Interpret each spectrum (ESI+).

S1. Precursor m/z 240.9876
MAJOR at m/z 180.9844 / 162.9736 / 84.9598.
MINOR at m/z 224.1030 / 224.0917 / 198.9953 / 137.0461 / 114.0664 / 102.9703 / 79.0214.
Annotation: Unknown. RT 0.3 min.

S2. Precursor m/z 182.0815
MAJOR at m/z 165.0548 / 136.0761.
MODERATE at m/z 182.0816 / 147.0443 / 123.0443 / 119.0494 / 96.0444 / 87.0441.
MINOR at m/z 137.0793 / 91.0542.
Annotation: Level 3: C9H11NO3 | [M+H]+ | Tyrosine or isomer | NC(Cc1ccc(O)cc1)C(=O)O. (Carboxylic acids and derivatives). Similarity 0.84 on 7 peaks. RT 0.3 min.
Peak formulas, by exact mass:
- 91.0542 C7H7+ loss of C2H5NO3
- 119.0494 C8H7O+ loss of CH5NO2
- 123.0443 C7H7O2+ loss of C2H5NO
- 136.0761 C8H10NO+ loss of CH2O2
- 147.0443 C9H7O2+ loss of H2O + NH3
- 165.0548 C9H9O3+ loss of NH3
- 182.0816 C9H12NO3+ (precursor)

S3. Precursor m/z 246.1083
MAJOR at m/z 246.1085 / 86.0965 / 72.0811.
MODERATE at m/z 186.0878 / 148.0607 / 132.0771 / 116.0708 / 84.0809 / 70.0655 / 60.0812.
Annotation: Ion formula C9H16N3O5+; adduct and structure open. (p = 0.96). RT 0.3 min.
Peak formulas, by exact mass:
- 60.0812 C3H10N+
- 70.0655 C4H8N+
- 72.0811 C4H10N+
- 84.0809 C5H10N+
- 86.0965 C5H12N+
- 116.0708 C5H10NO2+
- 132.0771 C4H10N3O2+
- 148.0607 C5H10NO4+ loss of C4H6N2O
- 186.0878 C7H12N3O3+ loss of C2H4O2
- 246.1085 C9H16N3O5+ (precursor)

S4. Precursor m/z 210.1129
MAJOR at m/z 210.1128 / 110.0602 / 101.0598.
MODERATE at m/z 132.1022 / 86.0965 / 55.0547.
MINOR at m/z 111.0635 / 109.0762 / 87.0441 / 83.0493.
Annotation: Ion formula C11H16NO3+; adduct and structure open. (p = 0.99). RT 0.3 min.
Structure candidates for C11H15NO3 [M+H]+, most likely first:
- 5-(4-methyl-2-oxo-1-pyridinyl)pentanoic acid, Cc1ccn(CCCCC(=O)O)c(=O)c1, p=6%
- 5-(3-methyl-2-oxo-1-pyridinyl)pentanoic acid, Cc1cccn(CCCCC(=O)O)c1=O, p=4%
- other, p=90%
Peak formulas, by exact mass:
- 55.0547 C4H7+
- 83.0493 C5H7O+
- 86.0965 C5H12N+
- 101.0598 C5H9O2+
- 110.0602 C6H8NO+
- 210.1128 C11H16NO3+ (precursor)

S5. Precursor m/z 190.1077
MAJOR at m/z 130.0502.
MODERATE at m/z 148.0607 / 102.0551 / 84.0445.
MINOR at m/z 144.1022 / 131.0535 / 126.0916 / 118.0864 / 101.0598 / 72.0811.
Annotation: Ion formula C8H16NO4+; adduct and structure open. Likely class: Carboxylic acids and derivatives. (p = 1.00). RT 0.3 min.
Peak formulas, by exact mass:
- 72.0811 C4H10N+
- 84.0445 C4H6NO+
- 101.0598 C5H9O2+ loss of C3H7NO2
- 102.0551 C4H8NO2+ loss of C4H8O2
- 118.0864 C5H12NO2+ loss of C3H4O2
- 126.0916 C7H12NO+ loss of CH2O2 + H2O
- 130.0502 C5H8NO3+ loss of C3H8O
- 144.1022 C7H14NO2+ loss of CH2O2
- 148.0607 C5H10NO4+ loss of C3H6

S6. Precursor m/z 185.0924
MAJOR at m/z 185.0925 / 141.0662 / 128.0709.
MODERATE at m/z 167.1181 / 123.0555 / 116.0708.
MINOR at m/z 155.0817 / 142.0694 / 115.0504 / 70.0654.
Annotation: Ion formula C8H13N2O3+; adduct and structure open. (p = 0.99). RT 0.3 min.
Peak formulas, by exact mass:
- 70.0654 C4H8N+
- 115.0504 C4H7N2O2+ loss of C4H6O
- 116.0708 C5H10NO2+ loss of C3H3NO
- 123.0555 C6H7N2O+ loss of C2H6O2
- 128.0709 C6H10NO2+ loss of C2H3NO
- 141.0662 C6H9N2O2+ loss of C2H4O
- 155.0817 C7H11N2O2+ loss of CH2O
- 185.0925 C8H13N2O3+ (precursor)

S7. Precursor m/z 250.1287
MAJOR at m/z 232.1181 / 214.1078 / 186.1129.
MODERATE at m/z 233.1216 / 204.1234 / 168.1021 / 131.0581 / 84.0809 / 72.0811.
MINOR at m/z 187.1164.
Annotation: C10H20NO6+; most likely C10H19NO6 as [M+H]+. No structure assigned. Likely class: Carboxylic acids and derivatives. (p = 0.99). RT 0.3 min.
Structure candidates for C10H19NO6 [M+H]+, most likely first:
- CC(C)C(NCC1(O)OCC(O)C1O)C(=O)O (in silico), p=14%
- CC(C)C(NCC(=O)C(O)C(O)CO)C(=O)O, p=13%
- O=C(O)CCCCNCC1(O)OCC(O)C1O, p=4%
- other, p=69%
Peak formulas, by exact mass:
- 72.0811 C4H10N+
- 84.0809 C5H10N+
- 168.1021 C9H14NO2+ loss of CH6O4
- 186.1129 C9H16NO3+ loss of CH2O2 + H2O
- 204.1234 C9H18NO4+ loss of CH2O2
- 214.1078 C10H16NO4+ loss of 2 H2O
- 232.1181 C10H18NO5+ loss of H2O

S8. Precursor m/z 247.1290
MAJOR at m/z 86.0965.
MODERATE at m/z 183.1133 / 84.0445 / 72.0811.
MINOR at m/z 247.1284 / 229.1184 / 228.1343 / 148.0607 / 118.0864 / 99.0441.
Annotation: C10H19N2O5+; most likely C10H18N2O5 as [M+H]+. No structure assigned. Likely class: Carboxylic acids and derivatives. (p = 0.98). RT 0.3 min.
Structure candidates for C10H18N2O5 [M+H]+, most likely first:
- H-glu-val-oh, CC(C)C(NC(=O)C(N)CCC(=O)O)C(=O)O, p=49%
- gamma-glutamylvaline, CC(C)C(NC(=O)CCC(N)C(=O)O)C(=O)O, p=9%
- other, p=42%
Peak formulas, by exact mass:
- 72.0811 C4H10N+
- 84.0445 C4H6NO+
- 86.0965 C5H12N+
- 99.0441 C5H7O2+
- 118.0864 C5H12NO2+
- 148.0607 C5H10NO4+ loss of C5H9NO
- 183.1133 C9H15N2O2+ loss of CH2O2 + H2O
- 229.1184 C10H17N2O4+ loss of H2O
- 247.1284 C10H19N2O5+ (precursor)

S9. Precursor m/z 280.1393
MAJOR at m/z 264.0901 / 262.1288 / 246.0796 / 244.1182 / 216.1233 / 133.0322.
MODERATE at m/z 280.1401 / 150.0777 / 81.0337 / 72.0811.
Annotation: C11H22NO7+; most likely C11H21NO7 as [M+H]+. No structure assigned. Likely class: Carboxylic acids and derivatives. (p = 0.97). RT 0.3 min.
Structure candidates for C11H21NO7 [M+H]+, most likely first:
- N-(1-Deoxy-1-fructosyl)valine, CC(C)C(NCC1(O)OC(CO)C(O)C1O)C(=O)O, p=11%
- CC(C)C(NCC(=O)C(O)C(O)C(O)CO)C(=O)O, p=8%
- N-(1-deoxy-fructopyranos-1-yl)-valine betaine, CC(C)C(NCC1(O)OCC(O)C(O)C1O)C(=O)O, p=5%
- other, p=76%
Peak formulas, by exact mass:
- 72.0811 C4H10N+
- 81.0337 C5H5O+
- 216.1233 C10H18NO4+ loss of CH2O2 + H2O
- 244.1182 C11H18NO5+ loss of 2 H2O
- 262.1288 C11H20NO6+ loss of H2O
- 280.1401 C11H22NO7+ (precursor)

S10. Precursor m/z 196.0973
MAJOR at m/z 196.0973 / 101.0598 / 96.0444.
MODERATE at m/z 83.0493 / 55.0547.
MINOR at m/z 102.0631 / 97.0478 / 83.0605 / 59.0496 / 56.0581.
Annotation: Ion formula C10H14NO3+; adduct and structure open. (p = 0.99). RT 0.4 min.
Structure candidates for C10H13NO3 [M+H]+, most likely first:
- 5-(4-oxo-1-pyridinyl)pentanoic acid, O=C(O)CCCCn1ccc(=O)cc1, p=14%
- O=C([O-])CCCC[n+]1cccc(O)c1 (in silico), p=3%
- other, p=83%
Peak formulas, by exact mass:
- 55.0547 C4H7+
- 59.0496 C3H7O+
- 83.0493 C5H7O+
- 96.0444 C5H6NO+
- 101.0598 C5H9O2+ loss of C5H5NO
- 196.0973 C10H14NO3+ (precursor)

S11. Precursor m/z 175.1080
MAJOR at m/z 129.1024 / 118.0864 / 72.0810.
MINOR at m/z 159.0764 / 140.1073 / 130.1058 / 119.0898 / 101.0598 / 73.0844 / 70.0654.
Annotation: Gly-Val, C7H14N2O3, [M+H]+, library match (level 2). SMILES CC(C)C(NC(=O)CN)C(=O)O. (Organic acids and derivatives > Carboxylic acids and derivatives). RT 0.4 min.
Peak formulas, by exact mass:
- 70.0654 C4H8N+
- 72.0810 C4H10N+ valine immonium
- 118.0864 C5H12NO2+ from *NC(C(=O)O)C(C)C
- 129.1024 C6H13N2O+ loss of CH2O2
- 159.0764 C6H11N2O3+ loss of CH4

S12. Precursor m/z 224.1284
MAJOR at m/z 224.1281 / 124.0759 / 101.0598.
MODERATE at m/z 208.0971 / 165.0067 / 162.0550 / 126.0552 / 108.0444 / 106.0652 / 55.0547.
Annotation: Ion formula C12H18NO3+; adduct and structure open. (p = 0.99). RT 0.4 min.
Peak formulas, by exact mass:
- 55.0547 C4H7+
- 101.0598 C5H9O2+
- 106.0652 C7H8N+
- 108.0444 C6H6NO+
- 124.0759 C7H10NO+
- 126.0552 C6H8NO2+ loss of C6H10O
- 162.0550 C9H8NO2+ loss of C3H10O
- 208.0971 C11H14NO3+ loss of CH4
- 224.1281 C12H18NO3+ (precursor)

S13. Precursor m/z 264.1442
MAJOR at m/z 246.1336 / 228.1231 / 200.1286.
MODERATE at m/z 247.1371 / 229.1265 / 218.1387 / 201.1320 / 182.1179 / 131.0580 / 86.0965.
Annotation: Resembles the [M+H]+ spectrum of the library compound (CC(C)CC(NC(C=O)C(O)C(O)C(O)CO)C(=O)O, m/z 294.1547); the precursor differs by -CH2O. Formula C11H21NO6, [M+H]+. The link is tentative. RT 0.4 min.
Peak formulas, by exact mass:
- 86.0965 C5H12N+
- 182.1179 C10H16NO2+ loss of CH6O4
- 200.1286 C10H18NO3+ loss of CH2O2 + H2O
- 218.1387 C10H20NO4+ loss of CH2O2
- 228.1231 C11H18NO4+ loss of 2 H2O
- 246.1336 C11H20NO5+ loss of H2O

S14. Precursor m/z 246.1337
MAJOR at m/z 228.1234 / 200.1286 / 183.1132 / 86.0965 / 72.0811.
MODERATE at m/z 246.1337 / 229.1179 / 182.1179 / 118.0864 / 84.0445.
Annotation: Ion formula C11H20NO5+; adduct and structure open. Likely class: Carboxylic acids and derivatives. (p = 0.95). RT 0.4 min.
Peak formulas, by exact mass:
- 72.0811 C4H10N+
- 84.0445 C4H6NO+
- 86.0965 C5H12N+
- 118.0864 C5H12NO2+
- 182.1179 C10H16NO2+ loss of CH2O2 + H2O
- 200.1286 C10H18NO3+ loss of CH2O2
- 228.1234 C11H18NO4+ loss of H2O
- 246.1337 C11H20NO5+ (precursor)

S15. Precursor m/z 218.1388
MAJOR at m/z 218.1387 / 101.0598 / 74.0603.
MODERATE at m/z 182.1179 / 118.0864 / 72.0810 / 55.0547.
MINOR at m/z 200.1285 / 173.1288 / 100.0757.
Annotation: Ion formula C10H20NO4+; adduct and structure open. (p = 1.00) Co-elutes with S13, which gives this ion as a fragment: possibly formed in the source. RT 0.4 min.
Peak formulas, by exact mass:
- 55.0547 C4H7+
- 72.0810 C4H10N+
- 74.0603 C3H8NO+
- 100.0757 C5H10NO+
- 101.0598 C5H9O2+
- 118.0864 C5H12NO2+
- 182.1179 C10H16NO2+ loss of 2 H2O
- 200.1285 C10H18NO3+ loss of H2O
- 218.1387 C10H20NO4+ (precursor)

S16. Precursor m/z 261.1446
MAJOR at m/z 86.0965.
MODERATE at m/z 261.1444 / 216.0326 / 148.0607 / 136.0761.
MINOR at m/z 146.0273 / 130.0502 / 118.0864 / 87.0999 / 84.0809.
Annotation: Formula C11H20N2O5, ion [M+H]+. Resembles Leu-Glu (CC(C)CC(N)C(=O)NC(CCC(=O)O)C(=O)O) but not peak for peak; possibly an isomer. Class: Carboxylic acids and derivatives. RT 0.4 min.
Peak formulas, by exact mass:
- 84.0809 C5H10N+
- 86.0965 C5H12N+
- 118.0864 C5H12NO2+
- 130.0502 C5H8NO3+
- 136.0761 C8H10NO+
- 148.0607 C5H10NO4+
- 261.1444 C11H21N2O5+ (precursor)

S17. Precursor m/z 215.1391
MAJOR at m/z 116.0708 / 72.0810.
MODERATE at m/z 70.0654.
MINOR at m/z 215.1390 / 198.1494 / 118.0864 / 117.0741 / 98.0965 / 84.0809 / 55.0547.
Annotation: Valylproline, C10H18N2O3, [M+H]+, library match (level 2). SMILES CC(C)C(N)C(=O)N1CCCC1C(=O)O. Belongs to Organic acids and derivatives / Carboxylic acids and derivatives. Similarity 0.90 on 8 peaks. RT 0.4 min.
Peak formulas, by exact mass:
- 55.0547 C4H7+
- 70.0654 C4H8N+ pyrrolinium (proline/pyrrolidine immonium)
- 72.0810 C4H10N+ valine immonium
- 84.0809 C5H10N+
- 116.0708 C5H10NO2+ from *N1CCCC1C(=O)O
- 118.0864 C5H12NO2+ loss of C5H7NO
- 215.1390 C10H19N2O3+ (precursor)

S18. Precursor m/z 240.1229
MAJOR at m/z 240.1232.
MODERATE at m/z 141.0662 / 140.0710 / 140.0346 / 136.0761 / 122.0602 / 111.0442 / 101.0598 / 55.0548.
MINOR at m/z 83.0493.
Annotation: Ion formula C12H18NO4+; adduct and structure open. (p = 0.98). RT 0.4 min.
Peak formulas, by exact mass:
- 55.0548 C4H7+
- 83.0493 C5H7O+
- 101.0598 C5H9O2+
- 111.0442 C6H7O2+
- 122.0602 C7H8NO+
- 136.0761 C8H10NO+
- 140.0346 C6H6NO3+
- 140.0710 C7H10NO2+
- 240.1232 C12H18NO4+ (precursor)

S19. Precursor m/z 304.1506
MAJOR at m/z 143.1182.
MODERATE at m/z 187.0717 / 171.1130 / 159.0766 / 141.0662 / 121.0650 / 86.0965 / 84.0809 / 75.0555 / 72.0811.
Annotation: C12H22N3O6+; most likely C12H21N3O6 as [M+H]+. No structure assigned. (p = 0.98). RT 0.4 min.
Structure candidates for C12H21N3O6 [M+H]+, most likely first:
- Gly-Ile-Asp, CCC(C)C(NC(=O)CN)C(=O)NC(CC(=O)O)C(=O)O, p=9%
- Gly-Leu-Asp, CC(C)CC(NC(=O)CN)C(=O)NC(CC(=O)O)C(=O)O, p=4%
- other, p=87%
Peak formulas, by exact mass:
- 72.0811 C4H10N+
- 75.0555 C2H7N2O+
- 84.0809 C5H10N+
- 86.0965 C5H12N+
- 121.0650 C8H9O+
- 141.0662 C6H9N2O2+
- 143.1182 C7H15N2O+
- 159.0766 C6H11N2O3+
- 171.1130 C8H15N2O2+
- 187.0717 C7H11N2O4+

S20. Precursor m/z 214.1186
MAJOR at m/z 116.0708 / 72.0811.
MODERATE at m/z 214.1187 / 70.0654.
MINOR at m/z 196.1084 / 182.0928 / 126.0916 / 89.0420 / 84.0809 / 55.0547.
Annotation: C9H16N3O3+; most likely C9H15N3O3 as [M+H]+. No structure assigned. (p = 0.85). RT 0.4 min.
Structure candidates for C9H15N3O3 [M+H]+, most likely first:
- CC(C)C(NC(=O)C=CC(=N)N)C(=O)O (in silico), p=13%
- other, p=87%
Peak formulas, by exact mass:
- 55.0547 C4H7+
- 70.0654 C4H8N+
- 72.0811 C4H10N+
- 116.0708 C5H10NO2+ loss of C4H6N2O
- 182.0928 C8H12N3O2+ loss of CH4O
- 214.1187 C9H16N3O3+ (precursor)

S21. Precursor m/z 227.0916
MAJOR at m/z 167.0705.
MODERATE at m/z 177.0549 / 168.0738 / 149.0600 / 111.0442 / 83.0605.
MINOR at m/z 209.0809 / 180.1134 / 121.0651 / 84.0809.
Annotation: C11H15O5+; most likely C11H14O5 as [M+H]+. No structure assigned. (p = 0.94). RT 0.5 min.
Peak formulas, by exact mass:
- 111.0442 C6H7O2+
- 121.0651 C8H9O+
- 149.0600 C9H9O2+ loss of C2H6O3
- 167.0705 C9H11O3+ loss of C2H4O2
- 177.0549 C10H9O3+ loss of CH6O2
- 209.0809 C11H13O4+ loss of H2O

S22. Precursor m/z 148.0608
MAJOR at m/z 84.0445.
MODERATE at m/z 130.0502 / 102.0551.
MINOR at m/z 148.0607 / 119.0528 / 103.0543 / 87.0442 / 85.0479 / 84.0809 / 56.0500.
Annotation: C5H9NO4, seen as [M+H]+. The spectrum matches glutamic acid, OC(=O)CCC(N)C(=O)O (MSI level 2). Class: Organic acids and derivatives / Carboxylic acids and derivatives. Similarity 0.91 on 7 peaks. RT 0.5 min.
Peak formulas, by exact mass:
- 56.0500 C3H6N+ loss of C2H4O4
- 84.0445 C4H6NO+ loss of CH2O2 + H2O
- 102.0551 C4H8NO2+ loss of CH2O2
- 130.0502 C5H8NO3+ loss of H2O
- 148.0607 C5H10NO4+ (precursor)

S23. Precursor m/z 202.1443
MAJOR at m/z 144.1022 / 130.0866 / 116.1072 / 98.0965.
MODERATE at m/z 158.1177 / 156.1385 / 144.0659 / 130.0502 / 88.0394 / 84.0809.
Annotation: C10H20NO3+; most likely C10H19NO3 as [M+H]+. No structure assigned. Likely class: Carboxylic acids and derivatives. (p = 0.96). RT 0.5 min.
Structure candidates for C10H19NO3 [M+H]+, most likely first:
- CCC(C)C(NCCC(C)=O)C(=O)O (in silico), p=5%
- CC(=O)CC(C)NC(C(=O)O)C(C)C, p=5%
- CC(=O)CCNC(CC(C)C)C(=O)O (in silico), p=4%
- other, p=86%
Peak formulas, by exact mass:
- 84.0809 C5H10N+
- 88.0394 C3H6NO2+
- 98.0965 C6H12N+
- 116.1072 C6H14NO+ loss of C4H6O2
- 130.0502 C5H8NO3+ loss of C5H12
- 130.0866 C6H12NO2+ loss of C4H8O
- 144.0659 C6H10NO3+ loss of C4H10
- 144.1022 C7H14NO2+ loss of C3H6O
- 156.1385 C9H18NO+ loss of CH2O2
- 158.1177 C8H16NO2+ loss of C2H4O

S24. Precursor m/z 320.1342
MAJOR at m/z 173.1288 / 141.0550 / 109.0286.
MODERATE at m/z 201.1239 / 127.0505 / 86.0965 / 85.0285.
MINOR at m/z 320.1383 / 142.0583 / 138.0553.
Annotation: Ion formula C13H22NO8+; adduct and structure open. Likely class: Organooxygen compounds. (p = 1.00). RT 0.5 min.
Peak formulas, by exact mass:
- 85.0285 C4H5O2+
- 109.0286 C6H5O2+
- 141.0550 C7H9O3+

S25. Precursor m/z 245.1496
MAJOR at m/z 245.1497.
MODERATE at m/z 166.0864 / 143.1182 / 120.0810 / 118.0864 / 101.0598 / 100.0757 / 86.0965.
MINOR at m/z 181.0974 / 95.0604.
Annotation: Ion formula C11H21N2O4+; adduct and structure open. Likely class: Carboxylic acids and derivatives. (p = 0.99). RT 0.5 min.
Peak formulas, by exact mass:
- 86.0965 C5H12N+
- 95.0604 C5H7N2+
- 100.0757 C5H10NO+
- 101.0598 C5H9O2+
- 118.0864 C5H12NO2+
- 120.0810 C8H10N+
- 143.1182 C7H15N2O+
- 166.0864 C9H12NO2+ loss of C2H9NO2
- 181.0974 C9H13N2O2+ loss of C2H8O2
- 245.1497 C11H21N2O4+ (precursor)

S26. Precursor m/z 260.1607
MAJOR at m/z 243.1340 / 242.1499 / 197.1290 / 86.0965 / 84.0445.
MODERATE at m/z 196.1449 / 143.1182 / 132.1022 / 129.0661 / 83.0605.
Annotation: C11H22N3O4+; most likely C11H21N3O4 as [M+H]+. No structure assigned. Likely class: Carboxylic acids and derivatives. (p = 0.98). RT 0.5 min.
Structure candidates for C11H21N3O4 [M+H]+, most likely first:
- Gln-Ile, CCC(C)C(NC(=O)C(N)CCC(N)=O)C(=O)O, p=10%
- Gln-Leu, CC(C)CC(NC(=O)C(N)CCC(N)=O)C(=O)O, p=6%
- other, p=84%
Peak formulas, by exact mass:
- 83.0605 C4H7N2+
- 84.0445 C4H6NO+
- 86.0965 C5H12N+
- 129.0661 C5H9N2O2+
- 132.1022 C6H14NO2+
- 143.1182 C7H15N2O+
- 196.1449 C10H18N3O+ loss of CH2O2 + H2O
- 197.1290 C10H17N2O2+ loss of CH5NO2
- 242.1499 C11H20N3O3+ loss of H2O
- 243.1340 C11H19N2O4+ loss of NH3

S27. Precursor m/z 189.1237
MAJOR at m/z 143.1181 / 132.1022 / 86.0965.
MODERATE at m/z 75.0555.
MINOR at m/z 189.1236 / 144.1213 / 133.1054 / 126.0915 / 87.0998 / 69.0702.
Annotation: C8H17N2O3+; most likely C8H16N2O3 as [M+H]+. No structure assigned. Likely class: Carboxylic acids and derivatives. (p = 0.96). RT 0.5 min.
Structure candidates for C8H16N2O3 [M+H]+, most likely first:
- Gly-Ile, CCC(C)C(NC(=O)CN)C(=O)O, p=15%
- Gly-Leu, CC(C)CC(NC(=O)CN)C(=O)O, p=12%
- other, p=73%
Peak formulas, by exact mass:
- 75.0555 C2H7N2O+
- 86.0965 C5H12N+
- 132.1022 C6H14NO2+ loss of C2H3NO
- 143.1181 C7H15N2O+ loss of CH2O2
- 189.1236 C8H17N2O3+ (precursor)

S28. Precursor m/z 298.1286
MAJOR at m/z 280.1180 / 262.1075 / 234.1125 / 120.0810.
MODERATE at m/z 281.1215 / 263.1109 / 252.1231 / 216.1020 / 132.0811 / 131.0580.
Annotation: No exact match. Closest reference: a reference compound, O=CC(NC(Cc1ccccc1)C(=O)O)C(O)C(O)C(O)CO ([M+H]+ 328.1391), shifted by -30.0106 (-CH2O). Likely C14H19NO6, observed as [M+H]+. The link is tentative. RT 0.5 min.
Peak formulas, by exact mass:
- 120.0810 C8H10N+
- 132.0811 C9H10N+
- 216.1020 C13H14NO2+ loss of CH6O4
- 234.1125 C13H16NO3+ loss of CH2O2 + H2O
- 252.1231 C13H18NO4+ loss of CH2O2
- 262.1075 C14H16NO4+ loss of 2 H2O
- 280.1180 C14H18NO5+ loss of H2O

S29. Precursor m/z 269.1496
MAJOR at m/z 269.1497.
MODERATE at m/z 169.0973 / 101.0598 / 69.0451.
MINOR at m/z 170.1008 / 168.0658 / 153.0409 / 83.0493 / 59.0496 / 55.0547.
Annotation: Best ion formula, uncertain: C13H21N2O4+. (p = 0.69). RT 0.6 min.
Structure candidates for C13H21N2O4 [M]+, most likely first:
- O=C(O)CCCCn1cc[n+](CCCCC(=O)O)c1 (in silico), p=17%
- other, p=83%
Peak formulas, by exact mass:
- 55.0547 C4H7+
- 59.0496 C3H7O+
- 69.0451 C3H5N2+
- 83.0493 C5H7O+
- 101.0598 C5H9O2+
- 168.0658 C8H10NO3+
- 169.0973 C8H13N2O2+
- 269.1497 C13H21N2O4+ (precursor)

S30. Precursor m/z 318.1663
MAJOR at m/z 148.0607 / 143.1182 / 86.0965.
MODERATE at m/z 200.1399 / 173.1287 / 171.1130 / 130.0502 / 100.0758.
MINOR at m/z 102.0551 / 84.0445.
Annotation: C13H24N3O6+; most likely C13H23N3O6 as [M+H]+. No structure assigned. (p = 0.96). RT 0.6 min.
Peak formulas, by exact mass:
- 84.0445 C4H6NO+
- 86.0965 C5H12N+
- 100.0758 C5H10NO+
- 102.0551 C4H8NO2+
- 130.0502 C5H8NO3+
- 143.1182 C7H15N2O+
- 148.0607 C5H10NO4+
- 171.1130 C8H15N2O2+
- 173.1287 C8H17N2O2+
- 200.1399 C9H18N3O2+

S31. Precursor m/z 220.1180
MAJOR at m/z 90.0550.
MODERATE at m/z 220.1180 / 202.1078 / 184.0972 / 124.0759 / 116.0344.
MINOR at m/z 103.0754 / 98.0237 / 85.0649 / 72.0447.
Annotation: Neutral formula C9H17NO5 ([M+H]+); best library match pantothenic acid, SMILES CC(C)(CO)C(O)C(=O)NCCC(=O)O. Class: Organic oxygen compounds / Organooxygen compounds. RT 0.6 min.
Peak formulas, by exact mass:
- 72.0447 C3H6NO+
- 85.0649 C5H9O+
- 90.0550 C3H8NO2+
- 98.0237 C4H4NO2+
- 103.0754 C5H11O2+ from *C(O)C(C)(C)CO
- 116.0344 C4H6NO3+ from *C(=O)NCCC(=O)O
- 124.0759 C7H10NO+ loss of C2H8O4
- 184.0972 C9H14NO3+ loss of 2 H2O
- 202.1078 C9H16NO4+ loss of H2O
- 220.1180 C9H18NO5+ (precursor)

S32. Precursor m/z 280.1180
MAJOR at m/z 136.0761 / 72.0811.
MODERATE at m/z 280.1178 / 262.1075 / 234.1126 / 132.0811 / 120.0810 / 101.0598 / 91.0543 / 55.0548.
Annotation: Ion formula C14H18NO5+; adduct and structure open. Likely class: Carboxylic acids and derivatives. (p = 0.99). RT 0.6 min.
Peak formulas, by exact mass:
- 55.0548 C4H7+
- 72.0811 C4H10N+
- 91.0543 C7H7+
- 101.0598 C5H9O2+
- 120.0810 C8H10N+
- 132.0811 C9H10N+
- 136.0761 C8H10NO+
- 234.1126 C13H16NO3+ loss of CH2O2
- 262.1075 C14H16NO4+ loss of H2O
- 280.1178 C14H18NO5+ (precursor)

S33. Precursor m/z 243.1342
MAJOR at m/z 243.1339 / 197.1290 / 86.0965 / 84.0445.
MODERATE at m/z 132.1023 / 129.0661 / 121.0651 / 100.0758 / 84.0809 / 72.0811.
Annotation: Ion formula C11H19N2O4+; adduct and structure open. (p = 1.00). RT 0.6 min.
Peak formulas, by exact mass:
- 72.0811 C4H10N+
- 84.0445 C4H6NO+
- 84.0809 C5H10N+
- 86.0965 C5H12N+
- 100.0758 C5H10NO+
- 121.0651 C8H9O+
- 129.0661 C5H9N2O2+
- 132.1023 C6H14NO2+
- 197.1290 C10H17N2O2+ loss of CH2O2
- 243.1339 C11H19N2O4+ (precursor)

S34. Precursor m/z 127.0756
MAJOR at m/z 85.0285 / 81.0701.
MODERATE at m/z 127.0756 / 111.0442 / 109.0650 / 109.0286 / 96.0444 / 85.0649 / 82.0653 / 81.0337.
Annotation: Ion formula C7H11O2+; adduct and structure open. (p = 1.00). RT 0.6 min.
Peak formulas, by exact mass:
- 81.0337 C5H5O+ loss of C2H6O
- 81.0701 C6H9+ loss of CH2O2
- 85.0285 C4H5O2+ loss of C3H6
- 85.0649 C5H9O+ loss of C2H2O
- 109.0650 C7H9O+ loss of H2O
- 111.0442 C6H7O2+ loss of CH4
- 127.0756 C7H11O2+ (precursor)

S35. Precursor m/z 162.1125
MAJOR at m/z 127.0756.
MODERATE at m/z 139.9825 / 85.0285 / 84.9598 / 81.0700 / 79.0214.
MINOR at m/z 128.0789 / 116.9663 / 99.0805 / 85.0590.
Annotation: C7H16NO3+; most likely C7H12O3 as [M+NH4]+. No structure assigned. (p = 0.93). RT 0.6 min.
Peak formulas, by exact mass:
- 81.0700 C6H9+ loss of CH7NO3
- 85.0285 C4H5O2+ loss of C3H11NO
- 99.0805 C6H11O+ loss of CH5NO2
- 127.0756 C7H11O2+ loss of H2O + NH3

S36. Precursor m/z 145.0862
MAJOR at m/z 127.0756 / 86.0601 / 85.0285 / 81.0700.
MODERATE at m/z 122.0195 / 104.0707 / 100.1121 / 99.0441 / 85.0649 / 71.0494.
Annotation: C7H13O3+; most likely C7H12O3 as [M+H]+. No structure assigned. (p = 0.92). RT 0.6 min.
Peak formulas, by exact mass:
- 71.0494 C4H7O+ loss of C3H6O2
- 81.0700 C6H9+ loss of CH2O2 + H2O
- 85.0285 C4H5O2+ loss of C3H8O
- 85.0649 C5H9O+ loss of C2H4O2
- 99.0441 C5H7O2+ loss of C2H6O
- 127.0756 C7H11O2+ loss of H2O

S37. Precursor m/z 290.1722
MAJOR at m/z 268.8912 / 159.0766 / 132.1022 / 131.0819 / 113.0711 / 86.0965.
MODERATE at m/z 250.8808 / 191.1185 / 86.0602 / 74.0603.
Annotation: C12H24N3O5+; most likely C12H23N3O5 as [M+H]+. No structure assigned. (p = 0.93). RT 0.7 min.
Peak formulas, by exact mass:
- 74.0603 C3H8NO+
- 86.0602 C4H8NO+
- 86.0965 C5H12N+
- 113.0711 C5H9N2O+
- 131.0819 C5H11N2O2+
- 132.1022 C6H14NO2+
- 159.0766 C6H11N2O3+
- 191.1185 C11H15N2O+ loss of CH9NO4

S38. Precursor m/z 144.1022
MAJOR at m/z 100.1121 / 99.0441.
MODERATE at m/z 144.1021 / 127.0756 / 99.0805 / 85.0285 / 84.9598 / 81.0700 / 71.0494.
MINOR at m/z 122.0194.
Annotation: Best ion formula, uncertain: C7H14NO2+. (p = 0.74). RT 0.7 min.
Peak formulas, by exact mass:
- 71.0494 C4H7O+ loss of C3H7NO
- 81.0700 C6H9+ loss of CH5NO2
- 85.0285 C4H5O2+ loss of C3H9N
- 99.0441 C5H7O2+ loss of C2H7N
- 99.0805 C6H11O+ loss of CH3NO
- 100.1121 C6H14N+ loss of CO2
- 127.0756 C7H11O2+ loss of NH3
- 144.1021 C7H14NO2+ (precursor)

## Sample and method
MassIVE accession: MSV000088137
